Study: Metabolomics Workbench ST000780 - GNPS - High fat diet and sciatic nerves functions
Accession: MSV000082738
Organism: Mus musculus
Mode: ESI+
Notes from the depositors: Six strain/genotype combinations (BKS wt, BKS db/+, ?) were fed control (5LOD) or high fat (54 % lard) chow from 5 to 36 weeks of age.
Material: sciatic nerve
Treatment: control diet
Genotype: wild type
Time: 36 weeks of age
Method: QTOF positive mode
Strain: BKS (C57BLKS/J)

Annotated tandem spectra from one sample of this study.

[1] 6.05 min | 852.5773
{"peaks": [[252.2698,2],[264.2687,9,"C18H34N+"],[562.5541,3],[574.5538,24,"C38H72NO2+"],[576.5698,3],[591.5332,7,"C38H71O4+"],[592.5654,23,"C38H74NO3+"],[610.5665,3],[653.5434,4],[667.5602,9],[754.6140,100,"C44H84NO8+ loss of H2O4S"],[755.6294,1],[772.6250,26,"C44H86NO9+ loss of SO3"],[834.5703,5,"C44H84NO11S+ loss of H2O"],[852.5745,44]]}
Likely formula C44H85NO12S ([M+H]+, ion C44H86NO12S+). Class: Sphingolipids.

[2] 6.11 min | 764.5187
{"peaks": [[184.0738,4],[337.2736,11,"C21H37O3+"],[579.5234,3],[623.5011,100],[706.5358,14],[764.5234,81,"C43H75NO8P+ precursor"]]}
PE 38:6, C43H74NO8P, [M+H]+; phosphatidylethanolamine by its class-specific fragments.

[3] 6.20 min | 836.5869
{"peaks": [[184.0744,3],[207.9957,1],[252.2679,1],[264.2680,16,"C18H34N+"],[282.2800,2],[546.5503,2],[558.5565,10],[560.5815,2],[576.5689,24,"C38H74NO2+"],[594.5742,3],[651.5287,37],[695.4805,1],[695.5201,1],[738.6199,100,"C44H84NO7+ loss of H2O4S"],[754.5248,1],[756.6317,24,"C44H86NO8+ loss of SO3"],[818.5778,2]]}
Ion formula C44H86NO11S+; adduct and structure open. Class: Sphingolipids.

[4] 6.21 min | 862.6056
{"peaks": [[262.2549,1],[264.2684,10,"C18H34N+"],[572.5767,1],[584.5746,9,"C40H74NO+"],[586.5906,1],[602.5862,24,"C40H76NO2+"],[620.5971,4,"C40H78NO3+"],[677.5464,4],[764.6365,100,"C46H86NO7+ loss of H2O4S"],[765.5817,3],[782.6471,29,"C46H88NO8+ loss of SO3"],[844.5963,3]]}
[M+H]+ of SHexCer 40:2;O2, C46H87NO11S.

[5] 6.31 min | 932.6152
{"peaks": [[605.5674,1],[655.5620,100],[732.5626,1],[833.5759,1],[915.5898,16,"C49H88O13P+ loss of NH3"],[932.6129,15,"C49H91NO13P+ precursor"]]}
Level 3: PI 40:4 | C49H87O13P | [M+NH4]+.

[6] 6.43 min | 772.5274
{"peaks": [[184.0740,2,"C5H15NO4P+"],[336.2896,2,"C21H38NO2+"],[337.2716,1,"C21H37O3+"],[339.2889,9,"C21H39O3+"],[383.2580,7],[385.2732,19],[388.2596,8,"C20H39NO4P+"],[390.2766,3],[427.3045,1],[434.2649,1,"C21H41NO6P+"],[508.2834,1,"C27H43NO6P+"],[575.5059,1,"C37H67O4+ loss of C8H8NO3P"],[592.5519,1],[593.5047,1],[605.5480,1],[623.5043,2],[628.5349,1],[629.5433,11],[631.5084,7,"C43H67O3+ loss of C2H8NO4P"],[631.5555,1],[720.5511,1],[754.5096,1],[754.6038,1],[755.5465,1],[770.0868,1],[772.5258,100,"C45H75NO7P+ precursor"]]}
Ion formula C45H75NO7P+; adduct and structure open. Class: Glycerophospholipids.

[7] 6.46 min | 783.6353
{"peaks": [[86.0979,2],[125.0001,5,"C2H6O4P+"],[184.0731,100,"C5H15NO4P+"],[185.0762,30],[781.0587,9]]}
Fragments are those of a sphingomyelin. Mass fits SM 40:3;O2, C45H87N2O6P, as [M+H]+. Sum composition; the individual chains are not resolved.

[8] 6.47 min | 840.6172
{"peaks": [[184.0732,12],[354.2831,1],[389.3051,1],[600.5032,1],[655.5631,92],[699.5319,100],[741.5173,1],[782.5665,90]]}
Unassigned.
